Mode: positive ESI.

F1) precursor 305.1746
81.0705/44 [C6H9+]
93.0705/21 [C7H9+]
95.0860/22 [C7H11+]
107.0859/30 [C8H11+]
119.0858/21 [C9H11+]
151.0754/38 [C9H11O2+]
157.1013/21 [C12H13+]
231.1015/22 [C14H15O3+]
231.1380/23 [C15H19O2+]
245.1172/27 [C15H17O3+]
245.1536/29 [C16H21O2+]
259.1690/25
287.1645/44 [C18H23O3+]
305.1752/100 [C18H25O4+ (precursor)]
Assignment: The ion is C18H25O4+. Elutes at 8.0 min.

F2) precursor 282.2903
75.0924/26 [C3H11N2+]
79.0549/4 [C6H7+]
81.0705/67 [C6H9+]
84.0814/6 [C5H10N+]
95.0860/18 [C7H11+]
112.1124/35 [C7H14N+]
129.1388/24 [C7H17N2+]
137.1325/6 [C10H17+]
146.1652/17 [C7H20N3+]
159.1283/2
211.2170/32 [C13H27N2+]
265.1436/2
265.2639/4 [C17H33N2+]
282.2904/100 [C17H36N3+ (precursor)]
Assignment: Ion C17H36N3+, likely [M+H]+ of C17H35N3; structure open. Elutes at 8.0 min.
Candidates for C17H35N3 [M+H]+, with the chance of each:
CC(C)=CCCC(C)=CCNCCCNCCCCN (in silico) 0.08
CC(C)=CCCC(C)=CCNCCCCNCCCN (in silico) 0.06
other 0.86

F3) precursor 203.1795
81.0705/22 [C6H9+]
91.0547/8 [C7H7+]
93.0704/14 [C7H9+]
95.0860/54 [C7H11+]
105.0703/27 [C8H9+]
107.0859/31 [C8H11+]
109.1015/39 [C8H13+]
119.0858/36 [C9H11+]
121.1014/19 [C9H13+]
123.1170/9 [C9H15+]
133.1013/89
147.1168/74 [C11H15+]
161.1325/21 [C12H17+]
203.1795/100 [C15H23+ (precursor)]
Assignment: The ion is C15H23+. Elutes at 8.0 min.

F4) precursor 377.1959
81.0706/45 [C6H9+]
107.0861/41 [C8H11+]
133.1015/40
225.1281/38 [C16H17O+]
239.1429/43 [C17H19O+]
271.1675/40
285.1494/45 [C18H21O3+]
299.1650/59 [C19H23O3+]
313.1810/38 [C20H25O3+]
317.1447/38
327.1600/51 [C20H23O4+]
341.1752/47 [C21H25O4+]
359.1858/71 [C21H27O5+]
377.1965/100 [C21H29O6+ (precursor)]
Assignment: The ion is C21H29O6+. Elutes at 8.1 min.

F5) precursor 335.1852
145.1014/39 [C11H13+]
159.1166/41 [C12H15+]
171.1170/42 [C13H15+]
173.0964/45 [C12H13O+]
187.1119/42 [C13H15O+]
215.1069/45 [C14H15O2+]
229.1223/45 [C15H17O2+]
257.1537/47 [C17H21O2+]
271.1696/57 [C18H23O2+]
275.1283/41 [C16H19O4+]
275.1642/39 [C17H23O3+]
289.1797/44 [C18H25O3+]
317.1750/69 [C19H25O4+]
335.1854/100 [C19H27O5+ (precursor)]
Assignment: The ion is C19H27O5+. Elutes at 8.1 min.

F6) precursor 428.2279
81.0705/59 [C6H9+]
93.0704/48 [C7H9+]
95.0861/51 [C7H11+]
107.0860/57 [C8H11+]
135.1170/100 [C10H15+]
136.1205/46
274.2529/59
275.2564/97
301.1436/54 [C18H21O4+]
315.1590/50
333.1702/68 [C19H25O5+]
361.1649/70 [C20H25O6+]
379.1785/78
393.1936/71
Assignment: The ion is C21H34NO8+. Elutes at 8.1 min.

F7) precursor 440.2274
81.0705/49 [C6H9+]
93.0704/55 [C7H9+]
107.0859/54 [C8H11+]
285.1488/53
313.1439/57 [C19H21O4+]
327.1594/50 [C20H23O4+]
345.1702/84 [C20H25O5+]
359.1864/45 [C21H27O5+]
373.1656/69 [C21H25O6+]
377.1978/52 [C21H29O6+]
387.1773/44
391.1771/100 [C21H27O7+]
405.1902/95
423.2071/59
Assignment: Ion C22H34NO8+, likely [M+NH4]+ of C22H30O8; structure open. Elutes at 8.1 min.

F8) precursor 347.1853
135.0808/37 [C9H11O+]
145.1015/31 [C11H13+]
176.0738/38
177.0775/32
194.0847/30
213.1276/33 [C15H17O+]
227.1075/32 [C15H15O2+]
269.1540/39 [C18H21O2+]
283.1699/39 [C19H23O2+]
287.1646/35 [C18H23O3+]
301.1807/45 [C19H25O3+]
311.1647/35 [C20H23O3+]
329.1752/62 [C20H25O4+]
347.1862/100 [C20H27O5+ (precursor)]
Assignment: The ion is C20H27O5+. Elutes at 8.1 min.

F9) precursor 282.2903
75.0924/26 [C3H11N2+]
79.0549/4 [C6H7+]
81.0705/71 [C6H9+]
84.0814/6 [C5H10N+]
95.0860/18 [C7H11+]
98.0969/1
112.1124/36 [C7H14N+]
129.1388/25 [C7H17N2+]
137.1327/6 [C10H17+]
146.1652/17 [C7H20N3+]
208.2063/1
211.2169/31 [C13H27N2+]
265.2640/4 [C17H33N2+]
282.2904/100 [C17H36N3+ (precursor)]
Assignment: Ion C17H36N3+, likely [M+H]+ of C17H35N3; structure open. Elutes at 8.1 min.
Candidates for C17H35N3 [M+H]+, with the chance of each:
CC(C)=CCCC(C)=CCNCCCNCCCCN (in silico) 0.08
CC(C)=CCCC(C)=CCNCCCCNCCCN (in silico) 0.06
other 0.86

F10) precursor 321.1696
119.0859/37 [C9H11+]
133.1012/38
145.1013/40 [C11H13+]
173.0959/38 [C12H13O+]
187.1118/38 [C13H15O+]
201.1273/47 [C14H17O+]
215.1431/47 [C15H19O+]
243.1380/62 [C16H19O2+]
257.1540/40 [C17H21O2+]
261.1476/52
275.1643/54 [C17H23O3+]
289.1442/37 [C17H21O4+]
303.1592/65 [C18H23O4+]
321.1698/100 [C18H25O5+ (precursor)]
Assignment: Ion C18H25O5+, likely [M+H]+ of C18H24O5; structure open. Elutes at 8.2 min.

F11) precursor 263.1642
81.0705/3 [C6H9+]
119.0858/8 [C9H11+]
133.1013/6
135.0806/5 [C9H11O+]
147.0805/12 [C10H11O+]
157.1013/4 [C12H13+]
159.1169/5 [C12H15+]
161.0961/10 [C11H13O+]
185.1326/5 [C14H17+]
189.0910/9 [C12H13O2+]
203.1431/8 [C14H19O+]
207.1016/9 [C12H15O3+]
245.1536/8 [C16H21O2+]
263.1641/100 [C16H23O3+ (precursor)]
Assignment: The ion is C16H23O3+. Elutes at 8.2 min.

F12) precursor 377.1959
107.0860/57 [C8H11+]
119.0858/67 [C9H11+]
171.1167/56 [C13H15+]
211.1123/52 [C15H15O+]
257.1539/51 [C17H21O2+]
281.1543/63 [C19H21O2+]
285.1489/50 [C18H21O3+]
299.1649/91 [C19H23O3+]
313.1801/56 [C20H25O3+]
327.1594/53 [C20H23O4+]
331.1908/50 [C20H27O4+]
345.1706/59 [C20H25O5+]
359.1858/80 [C21H27O5+]
377.1967/100 [C21H29O6+ (precursor)]
Assignment: Ion C21H29O6+, likely [M+H]+ of C21H28O6; structure open. Class: Prenol lipids. Elutes at 8.2 min.
Candidates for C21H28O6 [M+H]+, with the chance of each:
picrasin B, COC1=C(C)C2CC(=O)OC3CC4C(C)CC(O)C(=O)C4(C)C(C1=O)C32C 0.17
COC1CC(C)C2CC3OC(=O)CC4C(C)=C(O)C(=O)C(C2(C)C1=O)C34C (in silico) 0.04
COC1CC2(C)C(CC3OC34C(O)C(C(C)C)CC3OC324)C2=C1C(=O)OC2 0.03
other 0.76

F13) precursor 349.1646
81.0705/100 [C6H9+]
93.0705/62 [C7H9+]
95.0861/45 [C7H11+]
105.0704/21 [C8H9+]
107.0860/48 [C8H11+]
109.1016/29 [C8H13+]
112.1125/21
119.0858/26 [C9H11+]
121.1015/25 [C9H13+]
133.1013/22
135.1169/36 [C10H15+]
147.1170/21 [C11H15+]
331.1907/27
349.1639/36 [C19H25O6+ (precursor)]
Assignment: Precursor ion composition C19H25O6+; no structure assigned. Elutes at 8.2 min.

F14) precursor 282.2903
75.0923/27 [C3H11N2+]
79.0548/4 [C6H7+]
81.0705/70 [C6H9+]
84.0813/5 [C5H10N+]
95.0860/17 [C7H11+]
112.1124/35 [C7H14N+]
129.1388/25 [C7H17N2+]
137.1326/6 [C10H17+]
146.1652/17 [C7H20N3+]
194.1904/1
208.2059/2
211.2169/32 [C13H27N2+]
265.2638/4 [C17H33N2+]
282.2903/100 [C17H36N3+ (precursor)]
Assignment: Ion C17H36N3+, likely [M+H]+ of C17H35N3; structure open. Elutes at 8.2 min.
Candidates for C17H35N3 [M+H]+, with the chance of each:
CC(C)=CCCC(C)=CCNCCCNCCCCN (in silico) 0.08
CC(C)=CCCC(C)=CCNCCCCNCCCN (in silico) 0.06
other 0.86

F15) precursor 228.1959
75.0270/13
81.0705/40 [C6H9+]
83.0862/35 [C6H11+]
93.0704/12 [C7H9+]
95.0861/100 [C7H11+]
97.1017/25 [C7H13+]
107.0860/10 [C8H11+]
109.1016/61 [C8H13+]
119.0858/19 [C9H11+]
133.1013/23
147.1169/12 [C11H15+]
175.1483/66 [C13H19+]
193.1589/23 [C13H21O+]
228.1955/11 [C13H26NO2+ (precursor)]
Assignment: The ion is C13H26NO2+. Class: Fatty Acyls. Elutes at 8.3 min.

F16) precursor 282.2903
75.0923/24 [C3H11N2+]
79.0548/4 [C6H7+]
81.0705/68 [C6H9+]
84.0814/6 [C5H10N+]
95.0860/17 [C7H11+]
112.1124/35 [C7H14N+]
129.1388/23 [C7H17N2+]
137.1326/6 [C10H17+]
146.1652/17 [C7H20N3+]
208.2062/2
211.2170/32 [C13H27N2+]
222.1490/1
265.2640/4 [C17H33N2+]
282.2904/100 [C17H36N3+ (precursor)]
Assignment: Ion C17H36N3+, likely [M+H]+ of C17H35N3; structure open. Elutes at 8.3 min.
Candidates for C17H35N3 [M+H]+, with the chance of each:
CC(C)=CCCC(C)=CCNCCCNCCCCN (in silico) 0.08
CC(C)=CCCC(C)=CCNCCCCNCCCN (in silico) 0.06
other 0.86

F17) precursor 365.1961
81.0705/52 [C6H9+]
93.0705/44 [C7H9+]
107.0859/100 [C8H11+]
119.0857/49 [C9H11+]
125.0962/76 [C8H13O+]
133.1015/50
145.1012/45 [C11H13+]
159.1169/56 [C12H15+]
179.1067/59 [C11H15O2+]
185.1328/44 [C14H17+]
203.1429/50 [C14H19O+]
231.1016/56 [C14H15O3+]
287.1645/69 [C18H23O3+]
347.1860/64 [C20H27O5+]
Assignment: The ion is C20H29O6+. Elutes at 8.4 min.

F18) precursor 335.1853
107.0859/30 [C8H11+]
119.0857/30 [C9H11+]
145.1015/32 [C11H13+]
155.1067/54 [C9H15O2+]
187.1122/33 [C13H15O+]
215.1068/33 [C14H15O2+]
229.1230/30 [C15H17O2+]
243.1384/36 [C16H19O2+]
257.1539/42 [C17H21O2+]
271.1699/30 [C18H23O2+]
289.1800/36 [C18H25O3+]
303.1594/100 [C18H23O4+]
317.1750/42 [C19H25O4+]
335.1853/86 [C19H27O5+ (precursor)]
Assignment: The ion is C19H27O5+. Elutes at 8.4 min.

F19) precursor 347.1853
93.0703/34 [C7H9+]
107.0860/30 [C8H11+]
145.1012/26 [C11H13+]
153.1275/28 [C10H17O+]
157.1013/26 [C12H13+]
159.1169/27 [C12H15+]
199.1122/28 [C14H15O+]
227.1073/27 [C15H15O2+]
269.1543/33 [C18H21O2+]
283.1693/36 [C19H23O2+]
287.1648/39 [C18H23O3+]
301.1801/35 [C19H25O3+]
329.1753/72 [C20H25O4+]
347.1858/100 [C20H27O5+ (precursor)]
Assignment: The ion is C20H27O5+. Elutes at 8.4 min.

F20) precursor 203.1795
81.0705/24 [C6H9+]
93.0705/12 [C7H9+]
95.0860/43 [C7H11+]
105.0703/25 [C8H9+]
107.0859/28 [C8H11+]
109.1015/33 [C8H13+]
119.0858/31 [C9H11+]
121.1014/17 [C9H13+]
133.1013/36
147.1169/49 [C11H15+]
157.1014/10
161.1326/18 [C12H17+]
175.1481/10 [C13H19+]
203.1795/100 [C15H23+ (precursor)]
Assignment: The ion is C15H23+. Elutes at 8.4 min.

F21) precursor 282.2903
75.0923/24 [C3H11N2+]
79.0549/5 [C6H7+]
81.0705/68 [C6H9+]
84.0814/6 [C5H10N+]
95.0861/17 [C7H11+]
112.1124/36 [C7H14N+]
129.1388/24 [C7H17N2+]
137.1326/6 [C10H17+]
146.1652/18 [C7H20N3+]
208.2066/2
211.2170/34 [C13H27N2+]
265.1435/1
265.2637/4 [C17H33N2+]
282.2904/100 [C17H36N3+ (precursor)]
Assignment: Ion C17H36N3+, likely [M+H]+ of C17H35N3; structure open. Elutes at 8.4 min.
Candidates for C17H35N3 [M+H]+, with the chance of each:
CC(C)=CCCC(C)=CCNCCCNCCCCN (in silico) 0.08
CC(C)=CCCC(C)=CCNCCCCNCCCN (in silico) 0.06
other 0.86

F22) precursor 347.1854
107.0860/35 [C8H11+]
133.1013/34
157.1012/38 [C12H13+]
171.1167/32 [C13H15+]
213.1276/32 [C15H17O+]
227.1068/36 [C15H15O2+]
241.1226/33 [C16H17O2+]
269.1541/42 [C18H21O2+]
283.1697/36 [C19H23O2+]
287.1647/36 [C18H23O3+]
301.1808/38 [C19H25O3+]
311.1651/34 [C20H23O3+]
329.1755/71 [C20H25O4+]
347.1859/100 [C20H27O5+ (precursor)]
Assignment: The ion is C20H27O5+. Elutes at 8.5 min.

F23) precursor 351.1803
81.0705/64 [C6H9+]
93.0703/30 [C7H9+]
95.0859/40 [C7H11+]
97.0653/30 [C6H9O+]
113.0965/42 [C7H13O+]
155.1067/100 [C9H15O2+]
171.1169/33 [C13H15+]
213.1274/31 [C15H17O+]
231.1373/33
259.1323/34
273.1484/46 [C17H21O3+]
319.1544/39 [C18H23O5+]
333.1698/38 [C19H25O5+]
351.1810/31 [C19H27O6+ (precursor)]
Assignment: The ion is C19H27O6+. Elutes at 8.5 min.

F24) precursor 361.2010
81.0704/4
99.0445/9 [C5H7O2+]
127.0391/100 [C6H7O3+]
149.0598/6 [C9H9O2+]
159.1169/9 [C12H15+]
203.1068/4
227.1066/4 [C15H15O2+]
255.1018/6
269.1535/16 [C18H21O2+]
273.1122/12 [C16H17O4+]
311.1635/7
329.1745/19
343.1905/4
361.2010/56 [C21H29O5+ (precursor)]
Assignment: The ion is C21H29O5+. Elutes at 8.5 min.

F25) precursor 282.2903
75.0924/25 [C3H11N2+]
79.0549/4 [C6H7+]
81.0705/69 [C6H9+]
84.0814/6 [C5H10N+]
95.0861/19 [C7H11+]
112.1125/35 [C7H14N+]
129.1388/24 [C7H17N2+]
137.1326/6 [C10H17+]
146.1652/16 [C7H20N3+]
194.1906/2
208.2058/1
211.2170/32 [C13H27N2+]
265.2640/4 [C17H33N2+]
282.2905/100 [C17H36N3+ (precursor)]
Assignment: Ion C17H36N3+, likely [M+H]+ of C17H35N3; structure open. Elutes at 8.5 min.
Candidates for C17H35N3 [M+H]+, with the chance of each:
CC(C)=CCCC(C)=CCNCCCNCCCCN (in silico) 0.08
CC(C)=CCCC(C)=CCNCCCCNCCCN (in silico) 0.06
other 0.86

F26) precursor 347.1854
121.1015/50 [C9H13+]
145.1016/26 [C11H13+]
157.1014/26 [C12H13+]
159.1169/44 [C12H15+]
161.1327/30 [C12H17+]
201.1274/26 [C14H17O+]
205.1227/28 [C13H17O2+]
229.1227/31 [C15H17O2+]
241.1589/28 [C17H21O+]
269.1538/27 [C18H21O2+]
287.1645/29 [C18H23O3+]
301.1803/26 [C19H25O3+]
329.1746/44
347.1851/100 [C20H27O5+ (precursor)]
Assignment: The ion is C20H27O5+. Elutes at 8.6 min.

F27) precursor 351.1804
81.0706/100 [C6H9+]
93.0705/41 [C7H9+]
95.0860/50 [C7H11+]
145.1014/37 [C11H13+]
165.0549/66 [C9H9O3+]
171.1170/40 [C13H15+]
231.1383/36 [C15H19O2+]
245.1543/39 [C16H21O2+]
255.1380/40 [C17H19O2+]
259.1335/48 [C16H19O3+]
273.1490/47 [C17H21O3+]
319.1545/41 [C18H23O5+]
333.1698/42 [C19H25O5+]
351.1812/43 [C19H27O6+ (precursor)]
Assignment: Ion C19H27O6+, likely [M+H]+ of C19H26O6; structure open. Elutes at 8.6 min.

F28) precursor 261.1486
81.0704/11 [C6H9+]
145.1012/15 [C11H13+]
157.1014/11 [C12H13+]
159.0807/11 [C11H11O+]
159.1170/15 [C12H15+]
161.0959/11 [C11H13O+]
173.0962/16 [C12H13O+]
173.1326/13 [C13H17+]
187.1119/34 [C13H15O+]
201.0909/23 [C13H13O2+]
201.1274/27 [C14H17O+]
215.1426/15
243.1376/21
261.1487/100 [C16H21O3+ (precursor)]
Assignment: The ion is C16H21O3+. Elutes at 8.6 min.

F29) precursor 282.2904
75.0924/27 [C3H11N2+]
79.0549/4 [C6H7+]
81.0705/69 [C6H9+]
84.0814/5 [C5H10N+]
95.0861/20 [C7H11+]
112.1125/35 [C7H14N+]
129.1389/23 [C7H17N2+]
137.1326/6 [C10H17+]
146.1652/16 [C7H20N3+]
207.9753/2
208.2066/2
211.2170/32 [C13H27N2+]
265.2643/3 [C17H33N2+]
282.2905/100 [C17H36N3+ (precursor)]
Assignment: Ion C17H36N3+, likely [M+H]+ of C17H35N3; structure open. Elutes at 8.6 min.
Candidates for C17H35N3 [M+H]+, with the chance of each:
CC(C)=CCCC(C)=CCNCCCNCCCCN (in silico) 0.08
CC(C)=CCCC(C)=CCNCCCCNCCCN (in silico) 0.06
other 0.86

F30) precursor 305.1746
81.0705/34 [C6H9+]
107.0859/33 [C8H11+]
149.0599/26 [C9H9O2+]
157.1011/27 [C12H13+]
159.1169/25 [C12H15+]
163.0753/66 [C10H11O2+]
171.1171/26 [C13H15+]
185.0962/23 [C13H13O+]
203.1069/23 [C13H15O2+]
245.1165/34
245.1536/35 [C16H21O2+]
259.1693/33 [C17H23O2+]
287.1645/72 [C18H23O3+]
305.1751/100 [C18H25O4+ (precursor)]
Assignment: The ion is C18H25O4+. Elutes at 8.7 min.

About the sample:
Source given for the study: environmental samples
Instrument: Q Exactive
Preparation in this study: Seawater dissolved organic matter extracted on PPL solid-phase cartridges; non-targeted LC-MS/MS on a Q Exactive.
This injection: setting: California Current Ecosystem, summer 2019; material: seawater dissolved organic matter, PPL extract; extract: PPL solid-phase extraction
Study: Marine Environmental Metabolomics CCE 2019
